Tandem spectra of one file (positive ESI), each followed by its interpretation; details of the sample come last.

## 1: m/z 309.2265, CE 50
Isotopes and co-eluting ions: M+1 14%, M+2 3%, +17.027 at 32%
VERY STRONG, >50%: 59.0491 [C3H7O+] | MEDIUM, 5-20%: 57.0334 [C3H5O+] | WEAK, <5%: 117.0910
Assignment: Ion C15H33O6+, likely [M+H]+ of C15H32O6; structure open. Class: Organooxygen compounds. Confidence 1.00. It comes off at 0.8 min.
Structure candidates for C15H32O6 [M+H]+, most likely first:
PPG (5), CC(O)COC(C)COC(C)COC(C)COC(C)CO: 0.28
CC(O)COCC(C)OC(C)COCC(C)OC(C)CO: 0.08
CC(O)COC(C)COCC(C)OCC(C)OCC(C)O: 0.04
OCCCOCCCOCCCOCCCOCCCO: 0.03
not listed: 0.57

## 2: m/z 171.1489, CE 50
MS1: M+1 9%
VERY STRONG, >50%: 46.0651 [C2H8N+ (C7H11NO lost)] 72.0444 [C3H6NO+ (C6H13N lost)] 89.0711 [C3H9N2O+ (C6H10 lost)] 171.1488 [precursor] | STRONG, 20-50%: 55.0543 [C4H7+ (C5H12N2O lost)] 57.0695 [C4H9+ (C5H10N2O lost)] 83.0858 [C6H11+ from *C1CCCCC1] | MEDIUM, 5-20%: 47.9846 73.0285 133.8839
Assignment: [M+H]+ of C9H18N2O: 3-Cyclohexyl-1,1-dimethylurea, CN(C)C(=O)NC1CCCCC1. Class: Organic carbonic acids and derivatives. Confidence 0.90. It comes off at 0.4 min.
Structure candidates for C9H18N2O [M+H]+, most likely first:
3-Cyclohexyl-1,1-dimethylurea, CN(C)C(=O)NC1CCCCC1: 0.90
not listed: 0.10

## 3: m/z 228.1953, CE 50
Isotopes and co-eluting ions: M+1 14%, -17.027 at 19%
VERY STRONG, >50%: 81.0700 [C6H9+ (C7H17NO2 lost)] 95.0854 [C7H11+ (C6H15NO2 lost)] 109.1014 [C8H13+ (C5H13NO2 lost)] | STRONG, 20-50%: 55.0542 [C4H7+ (C9H19NO2 lost)] 67.0543 [C5H7+ (C8H19NO2 lost)] 69.0699 [C5H9+ (C8H17NO2 lost)] 83.0857 [C6H11+ (C7H15NO2 lost)] | MEDIUM, 5-20%: 60.0809 [C3H10N+ (C10H16O2 lost)] 93.0694 [C7H9+ (C6H17NO2 lost)]
Assignment: Composition C13H26NO2+; not identified further. Confidence 1.00. It comes off at 0.8 min.

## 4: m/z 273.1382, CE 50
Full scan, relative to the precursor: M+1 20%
VERY STRONG, >50%: 180.0809 [C13H10N+ (C6H7N lost)] | STRONG, 20-50%: 167.0733 [C12H9N+•] 181.0899 273.1385 [precursor] | MEDIUM, 5-20%: 50.0137 76.9488 116.0626 [C9H8+•] 194.1432
Assignment: Composition C19H17N2+; not identified further. Confidence 0.95. It comes off at 0.4 min.

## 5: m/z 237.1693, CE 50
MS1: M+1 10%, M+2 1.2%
VERY STRONG, >50%: 59.0490 [C3H7O+ (C8H18O4 lost)] 87.0439 [C4H7O2+ (C7H18O3 lost)] | MEDIUM, 5-20%: 103.0753 [C5H11O2+ (C6H14O3 lost)] | WEAK, <5%: 57.0335 89.0601 103.0388
Assignment: Ion C11H25O5+, likely [M+H]+ of C11H24O5; structure open. Class: Organooxygen compounds. Confidence 0.97. It comes off at 0.9 min.
Structure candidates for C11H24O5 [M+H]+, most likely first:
1,1-diethoxy-2-[2-(2-methoxyethoxy)ethoxy]ethane, CCOC(COCCOCCOC)OCC: 0.36
not listed: 0.64

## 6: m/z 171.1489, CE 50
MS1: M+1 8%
VERY STRONG, >50%: 46.0650 [C2H8N+ (C7H11NO lost)] 72.0444 [C3H6NO+ (C6H13N lost)] | STRONG, 20-50%: 55.0542 [C4H7+ (C5H12N2O lost)] 89.0710 [C3H9N2O+ (C6H10 lost)] 171.1490 [precursor] | MEDIUM, 5-20%: 51.9448 57.0699 [C4H9+ (C5H10N2O lost)] 93.8840 141.0417
Assignment: Ion C9H19N2O+, likely [M+H]+ of C9H18N2O; structure open. Class: Organic carbonic acids and derivatives. Confidence 0.97. It comes off at 1.2 min.
Structure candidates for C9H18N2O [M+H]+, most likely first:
3-Cyclohexyl-1,1-dimethylurea, CN(C)C(=O)NC1CCCCC1: 0.19
not listed: 0.81

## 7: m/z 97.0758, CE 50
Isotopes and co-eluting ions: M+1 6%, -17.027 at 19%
VERY STRONG, >50%: 97.0758 [precursor] | MEDIUM, 5-20%: 70.0649 [C4H8N+ (HCN lost)] | WEAK, <5%: 56.0496 [C3H6N+ (C2H3N lost)]
Assignment: Composition C5H9N2+; not identified further. Confidence 1.00. It comes off at 1.0 min.

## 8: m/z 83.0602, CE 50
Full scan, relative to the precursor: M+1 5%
VERY STRONG, >50%: 42.0338 [C2H4N+ (C2H3N lost)] 83.0603 [precursor] | WEAK, <5%: 49.9936 56.0496
Assignment: Composition C4H7N2+; not identified further. Confidence 0.97. It comes off at 1.0 min.

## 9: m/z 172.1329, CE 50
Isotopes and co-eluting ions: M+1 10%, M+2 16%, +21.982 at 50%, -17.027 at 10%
VERY STRONG, >50%: 67.0543 [C5H7+ (C4H11NO2 lost)] 109.1013 [C8H13+ (CH5NO2 lost)] | STRONG, 20-50%: 144.8974 152.1800
Assignment: Composition C9H18NO2+; not identified further. Confidence 0.99. It comes off at 1.2 min.

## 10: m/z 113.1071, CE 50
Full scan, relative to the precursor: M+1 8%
VERY STRONG, >50%: 113.1072 [precursor] | STRONG, 20-50%: 96.0805 [C6H10N+ (NH3 lost)] | MEDIUM, 5-20%: 40.0087 70.0652 [C4H8N+ (C2H5N lost)]
Assignment: Composition C6H13N2+; not identified further. Confidence 1.00. It comes off at 1.2 min.

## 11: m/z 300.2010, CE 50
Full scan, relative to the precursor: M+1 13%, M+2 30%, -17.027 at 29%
VERY STRONG, >50%: 89.0595 [C4H9O2+ from *CCOCCO] | STRONG, 20-50%: 133.0857 [C6H13O3+ from *CCOCCOCCO] | MEDIUM, 5-20%: 115.0565 177.1113
Assignment: [M+NH4]+ of C12H26O7: Hexaethylene glycol, OCCOCCOCCOCCOCCOCCO. Class: Organooxygen compounds. Confidence 0.92. It comes off at 1.0 min.
Structure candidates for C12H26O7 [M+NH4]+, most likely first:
Hexaethylene glycol, OCCOCCOCCOCCOCCOCCO: 0.92
not listed: 0.08

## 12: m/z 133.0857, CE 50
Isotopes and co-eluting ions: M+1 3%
VERY STRONG, >50%: 45.0334 [C2H5O+ (C4H8O2 lost)] | STRONG, 20-50%: 89.0595 [C4H9O2+ (C2H4O lost)] | MEDIUM, 5-20%: 42.0338 87.1001 107.1263 123.9605
Assignment: Composition C6H13O3+; not identified further. May be an in-source fragment. Confidence 1.00. It comes off at 0.9 min.

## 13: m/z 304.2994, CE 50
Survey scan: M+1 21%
VERY STRONG, >50%: 91.0542 [C7H7+] 304.2996 [precursor] | STRONG, 20-50%: 58.0651 [C3H8N+] 212.2372 [C14H30N+ (C7H8 lost)]
Assignment: Composition C21H38N+; not identified further. Class: Benzene and substituted derivatives. Confidence 1.00. It comes off at 0.9 min.

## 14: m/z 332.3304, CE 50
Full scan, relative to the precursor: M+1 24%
VERY STRONG, >50%: 91.0541 [C7H7+] 332.3307 [precursor] | STRONG, 20-50%: 58.0650 [C3H8N+] 240.2683 [C16H34N+ (C7H8 lost)] | WEAK, <5%: 135.1165
Assignment: Composition C23H42N+; not identified further. Class: Benzene and substituted derivatives. Confidence 1.00. It comes off at 0.8 min.

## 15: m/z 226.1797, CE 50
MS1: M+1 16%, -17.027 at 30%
VERY STRONG, >50%: 55.0544 [C4H7+ (C9H17NO2 lost)] 57.0700 [C4H9+ (C9H15NO2 lost)] 69.0699 [C5H9+ (C8H15NO2 lost)] 79.0540 [C6H7+ (C7H17NO2 lost)] 81.0698 [C6H9+ (C7H15NO2 lost)] 83.0857 [C6H11+ (C7H13NO2 lost)] 95.0855 [C7H11+ (C6H13NO2 lost)] 107.0857 [C8H11+ (C5H13NO2 lost)] 180.1745 [C12H22N+ (CH2O2 lost)]
Assignment: Composition C13H24NO2+; not identified further. Confidence 0.99. It comes off at 0.9 min.

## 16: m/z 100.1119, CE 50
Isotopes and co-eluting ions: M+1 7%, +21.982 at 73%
VERY STRONG, >50%: 100.1120 [precursor] | STRONG, 20-50%: 55.0542 [C4H7+ (C2H7N lost)] 83.0856 [C6H11+ (NH3 lost)] | MEDIUM, 5-20%: 42.9468 48.0618
Assignment: Composition C6H14N+; not identified further. Confidence 1.00. It comes off at 0.2 min.

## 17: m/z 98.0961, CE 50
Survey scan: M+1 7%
VERY STRONG, >50%: 57.0698 [C4H9+ (C2H3N lost)] | WEAK, <5%: 41.0385 [C3H5+ (C3H7N lost)]
Assignment: Composition C6H12N+; not identified further. Confidence 0.99. It comes off at 0.8 min.

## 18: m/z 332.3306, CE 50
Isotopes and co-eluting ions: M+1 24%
VERY STRONG, >50%: 91.0542 [C7H7+] 332.3311 [precursor] | STRONG, 20-50%: 58.0651 [C3H8N+] 240.2686 [C16H34N+ (C7H8 lost)]
Assignment: Benzyl-dimethyl-tetradecylammonium, CCCCCCCCCCCCCC[N+](C)(C)Cc1ccccc1 or a close isomer (C23H42N, [M]+). Class: Benzene and substituted derivatives. Confidence 0.97. It comes off at 0.2 min.
Structure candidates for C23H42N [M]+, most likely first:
Benzyl-dimethyl-tetradecylammonium, CCCCCCCCCCCCCC[N+](C)(C)Cc1ccccc1: 0.97
not listed: 0.03

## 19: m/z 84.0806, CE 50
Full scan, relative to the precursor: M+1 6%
VERY STRONG, >50%: 42.0338 [C2H4N+ (C3H6 lost)] | MEDIUM, 5-20%: 44.9619 65.0693 66.9355 81.9908 84.0806 [precursor]
Assignment: Composition C5H10N+; not identified further. May be an in-source fragment. Confidence 1.00. It comes off at 0.7 min.

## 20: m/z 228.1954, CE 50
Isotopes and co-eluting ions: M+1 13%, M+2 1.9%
VERY STRONG, >50%: 81.0698 [C6H9+ (C7H17NO2 lost)] 95.0856 [C7H11+ (C6H15NO2 lost)] | STRONG, 20-50%: 55.0542 [C4H7+ (C9H19NO2 lost)] 64.0586 67.0543 [C5H7+ (C8H19NO2 lost)] 79.9401 109.1011 [C8H13+ (C5H13NO2 lost)] 131.1101
Assignment: Composition C13H26NO2+; not identified further. Confidence 1.00. It comes off at 0.1 min.

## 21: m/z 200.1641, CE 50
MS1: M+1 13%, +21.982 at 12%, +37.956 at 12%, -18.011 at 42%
VERY STRONG, >50%: 81.0699 [C6H9+ (C5H13NO2 lost)] 95.0858 [C7H11+ (C4H11NO2 lost)] | STRONG, 20-50%: 55.0543 [C4H7+ (C7H15NO2 lost)] 121.0406 152.8126
Assignment: Composition C11H22NO2+; not identified further. Confidence 0.99. It comes off at 0.9 min.

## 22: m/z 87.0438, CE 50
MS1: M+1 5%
VERY STRONG, >50%: 43.0178 [C2H3O+ (C2H4O lost)] 87.0439 [precursor] | MEDIUM, 5-20%: 55.0541 73.9859 81.9218
Assignment: Composition C4H7O2+; not identified further. Confidence 0.98. It comes off at 0.9 min.
Structure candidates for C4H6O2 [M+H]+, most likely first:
Vinyl acetate, C=COC(C)=O: 0.13
not listed: 0.87

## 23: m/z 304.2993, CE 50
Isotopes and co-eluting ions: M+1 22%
VERY STRONG, >50%: 91.0541 [C7H7+] 304.2996 [precursor] | STRONG, 20-50%: 58.0651 [C3H8N+] 212.2375 [C14H30N+ (C7H8 lost)]
Assignment: Composition C21H38N+; not identified further. Class: Benzene and substituted derivatives. Confidence 1.00. It comes off at 0.1 min.

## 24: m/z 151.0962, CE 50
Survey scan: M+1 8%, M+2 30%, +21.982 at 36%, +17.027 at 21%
VERY STRONG, >50%: 45.0334 [C2H5O+ (C4H10O3 lost)] | STRONG, 20-50%: 85.0911 89.0596 [C4H9O2+ (C2H6O2 lost)] 123.1169
Assignment: Ion C6H15O4+, likely [M+H]+ of C6H14O4; structure open. Confidence 0.90. It comes off at 0.5 min.
Structure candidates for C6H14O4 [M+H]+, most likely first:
Triethylene glycol, OCCOCCOCCO: 0.30
not listed: 0.70

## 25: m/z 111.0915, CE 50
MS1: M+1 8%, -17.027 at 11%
VERY STRONG, >50%: 111.0916 [precursor] | STRONG, 20-50%: 70.0651 [C4H8N+ (C2H3N lost)] | WEAK, <5%: 66.0832 91.0060 100.0112
Assignment: Composition C6H11N2+; not identified further. Confidence 0.98. It comes off at 0.4 min.

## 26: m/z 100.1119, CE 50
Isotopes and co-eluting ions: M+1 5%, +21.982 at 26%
VERY STRONG, >50%: 100.1120 [precursor] | STRONG, 20-50%: 55.0541 [C4H7+ (C2H7N lost)] 83.0856 [C6H11+ (NH3 lost)]
Assignment: Composition C6H14N+; not identified further. Confidence 1.00. It comes off at 1.0 min.

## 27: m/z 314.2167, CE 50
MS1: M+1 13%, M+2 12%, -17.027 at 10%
VERY STRONG, >50%: 59.0491 [C3H7O+] | STRONG, 20-50%: 87.0440 [C4H7O2+] 89.0596 [C4H9O2+] 103.0392 [C4H7O3+] 103.0754 [C5H11O2+] 133.0856 [C6H13O3+ (C7H19NO4 lost)] | MEDIUM, 5-20%: 86.8635 147.1020 [C7H15O3+ (C6H17NO4 lost)] 175.0966 271.0228 | WEAK, <5%: 150.1279 [C10H16N+ (C3H16O7 lost)] 229.8891
Assignment: Ion C13H32NO7+, likely [M+NH4]+ of C13H28O7; structure open. Class: Organooxygen compounds. Confidence 0.97. It comes off at 0.9 min.
Structure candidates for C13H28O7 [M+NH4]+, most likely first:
hexaethylene glycol monomethyl ether, COCCOCCOCCOCCOCCOCCO: 0.43
COCCOCCOCCOCCOCC(OC)OC (in silico): 0.05
not listed: 0.52

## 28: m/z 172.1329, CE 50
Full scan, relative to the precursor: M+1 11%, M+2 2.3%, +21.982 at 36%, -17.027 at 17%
VERY STRONG, >50%: 67.0542 [C5H7+ (C4H11NO2 lost)] 109.1011 [C8H13+ (CH5NO2 lost)] | STRONG, 20-50%: 155.1077 | MEDIUM, 5-20%: 55.0541 [C4H7+ (C5H11NO2 lost)] 81.0699 [C6H9+ (C3H9NO2 lost)] 95.0859 [C7H11+ (C2H7NO2 lost)]
Assignment: Composition C9H18NO2+; not identified further. Confidence 1.00. It comes off at 0.9 min.

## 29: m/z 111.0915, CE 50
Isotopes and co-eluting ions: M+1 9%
VERY STRONG, >50%: 111.0917 [precursor] | STRONG, 20-50%: 70.0651 [C4H8N+ (C2H3N lost)] | WEAK, <5%: 42.0338 [C2H4N+ (C4H7N lost)] 63.9112 91.0056
Assignment: Composition C6H11N2+; not identified further. Confidence 0.99. It comes off at 0.0 min.

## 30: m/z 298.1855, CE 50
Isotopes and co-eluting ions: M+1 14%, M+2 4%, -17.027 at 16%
VERY STRONG, >50%: 87.0440 [C4H7O2+] | MEDIUM, 5-20%: 89.0599 [C4H9O2+] | WEAK, <5%: 59.0493 [C3H7O+] 131.0698
Assignment: Ion C12H28NO7+, likely [M+NH4]+ of C12H24O7; structure open. Confidence 0.99. It comes off at 0.9 min.

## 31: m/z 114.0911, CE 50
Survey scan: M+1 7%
VERY STRONG, >50%: 114.0912 [precursor] | MEDIUM, 5-20%: 79.0541 [C6H7+ (H2O + NH3 lost)] | WEAK, <5%: 41.0384 [C3H5+ (C3H7NO lost)] 42.0337 [C2H4N+ (C4H8O lost)] 43.0541 [C3H7+ (C3H5NO lost)] 44.0130 [CH2NO+ (C5H10 lost)] 44.0493 [C2H6N+ (C4H6O lost)] 55.0540 [C4H7+ (C2H5NO lost)] 68.0495 [C4H6N+ (C2H6O lost)] 69.0698 [C5H9+ (CH3NO lost)] 72.0806 [C4H10N+ (C2H2O lost)] 80.9350 96.0807 [C6H10N+ (H2O lost)] 97.0645 [C6H9O+ (NH3 lost)]
Assignment: Composition C6H12NO+; not identified further. Class: Lactams. Confidence 1.00. It comes off at 0.9 min.

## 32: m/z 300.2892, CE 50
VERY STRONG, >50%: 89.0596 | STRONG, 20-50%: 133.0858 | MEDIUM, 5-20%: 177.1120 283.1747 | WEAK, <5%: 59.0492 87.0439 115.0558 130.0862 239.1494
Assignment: Composition C18H38NO2+; not identified further. Confidence 1.00. It comes off at 0.9 min.

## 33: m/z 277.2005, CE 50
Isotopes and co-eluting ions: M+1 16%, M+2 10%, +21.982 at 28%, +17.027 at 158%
VERY STRONG, >50%: 57.0698 [C4H9+] 171.1377 [C10H19O2+ (C4H10O3 lost)] | STRONG, 20-50%: 73.0283 [C3H5O2+] | MEDIUM, 5-20%: 133.0497 [C5H9O4+ (C9H20O lost)] 157.0499
Assignment: Ion C14H29O5+, likely [M+H]+ of C14H28O5; structure open. Class: Fatty Acyls. Confidence 1.00. It comes off at 0.8 min.
Structure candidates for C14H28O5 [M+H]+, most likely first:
2-[2-(2-hydroxyethoxy)ethoxy]ethyl 2-propylpentanoate, CCCC(CCC)C(=O)OCCOCCOCCO: 0.21
2-[2-(2-hydroxyethoxy)ethoxy]ethyl 2-ethylhexanoate, CCCCC(CC)C(=O)OCCOCCOCCO: 0.12
not listed: 0.67

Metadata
Acquired on: Thermo Orbitrap Exploris 240
Sample: run type: blank
Dataset: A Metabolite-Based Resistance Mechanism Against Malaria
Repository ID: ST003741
